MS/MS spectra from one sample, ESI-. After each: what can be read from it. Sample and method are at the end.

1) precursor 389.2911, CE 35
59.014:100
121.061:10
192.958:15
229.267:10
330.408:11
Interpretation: The ion is C21H41O6-. Confidence 0.94. Eluted at 17.7 min.
Peak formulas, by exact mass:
- 59.014: C2H3O2-

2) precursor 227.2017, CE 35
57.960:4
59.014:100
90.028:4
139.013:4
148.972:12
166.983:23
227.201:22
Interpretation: Ion C14H27O2-, likely [M-H]- of C14H28O2; structure open. Likely class: Fatty Acyls. Confidence 0.94. Eluted at 17.5 min.
Peak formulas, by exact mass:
- 227.201: precursor
- 59.014: C2H3O2-
Candidates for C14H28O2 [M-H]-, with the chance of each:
- Dodecyl acetate, CCCCCCCCCCCCOC(C)=O: 0.11
- Myristic acid, CCCCCCCCCCCCCC(=O)O: 0.10
- other: 0.79

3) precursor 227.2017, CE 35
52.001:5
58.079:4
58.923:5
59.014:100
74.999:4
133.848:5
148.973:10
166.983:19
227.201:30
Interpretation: Ion C14H27O2-, likely [M-H]- of C14H28O2; structure open. Likely class: Fatty Acyls. Confidence 0.93. Eluted at 17.6 min.
Peak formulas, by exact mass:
- 227.201: precursor
- 59.014: C2H3O2-
Candidates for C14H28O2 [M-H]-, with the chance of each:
- Dodecyl acetate, CCCCCCCCCCCCOC(C)=O: 0.11
- Myristic acid, CCCCCCCCCCCCCC(=O)O: 0.10
- other: 0.79

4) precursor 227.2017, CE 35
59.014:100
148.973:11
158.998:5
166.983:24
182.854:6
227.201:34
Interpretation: Ion C14H27O2-, likely [M-H]- of C14H28O2; structure open. Likely class: Fatty Acyls. Confidence 0.94. Eluted at 17.8 min.
Peak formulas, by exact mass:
- 227.201: precursor
- 59.014: C2H3O2-
Candidates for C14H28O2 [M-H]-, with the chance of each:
- Dodecyl acetate, CCCCCCCCCCCCOC(C)=O: 0.11
- Myristic acid, CCCCCCCCCCCCCC(=O)O: 0.10
- other: 0.79

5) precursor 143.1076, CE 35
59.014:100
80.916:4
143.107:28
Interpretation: Ion C8H15O2-, likely [M-H]- of C8H16O2; structure open. Confidence 0.96. Eluted at 17.6 min.
Peak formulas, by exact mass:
- 143.107: precursor
- 59.014: C2H3O2- loss of C6H12
Candidates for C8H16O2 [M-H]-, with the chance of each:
- Hexyl acetate, CCCCCCOC(C)=O: 0.25
- other: 0.75

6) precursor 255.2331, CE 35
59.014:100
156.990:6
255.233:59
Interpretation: Ion C16H31O2-, likely [M-H]- of C16H32O2; structure open. Confidence 0.94. Eluted at 17.7 min.
Peak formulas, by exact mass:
- 255.233: precursor
- 59.014: C2H3O2-
Candidates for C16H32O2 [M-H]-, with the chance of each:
- Palmitic acid, CCCCCCCCCCCCCCCC(=O)O: 0.30
- Tetradecyl acetate, CCCCCCCCCCCCCCOC(C)=O: 0.07
- other: 0.63

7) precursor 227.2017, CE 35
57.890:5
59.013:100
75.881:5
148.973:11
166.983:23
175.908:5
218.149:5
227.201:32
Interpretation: Ion C14H27O2-, likely [M-H]- of C14H28O2; structure open. Likely class: Fatty Acyls. Confidence 0.93. Eluted at 17.7 min.
Peak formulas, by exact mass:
- 227.201: precursor
- 59.013: C2H3O2-
Candidates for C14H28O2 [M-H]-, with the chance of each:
- Dodecyl acetate, CCCCCCCCCCCCOC(C)=O: 0.11
- Myristic acid, CCCCCCCCCCCCCC(=O)O: 0.10
- other: 0.79

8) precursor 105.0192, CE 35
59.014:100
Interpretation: The ion is C3H5O4-. Confidence 1.00. Eluted at 17.6 min.
Peak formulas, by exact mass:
- 59.014: C2H3O2- loss of CH2O2

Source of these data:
Sample origin: Vibrio cholerae
Mass spectrometer: Thermo Fusion Orbitrap
Strain: N16961 background
Material: bacterial cells
Method: hilic neg
Run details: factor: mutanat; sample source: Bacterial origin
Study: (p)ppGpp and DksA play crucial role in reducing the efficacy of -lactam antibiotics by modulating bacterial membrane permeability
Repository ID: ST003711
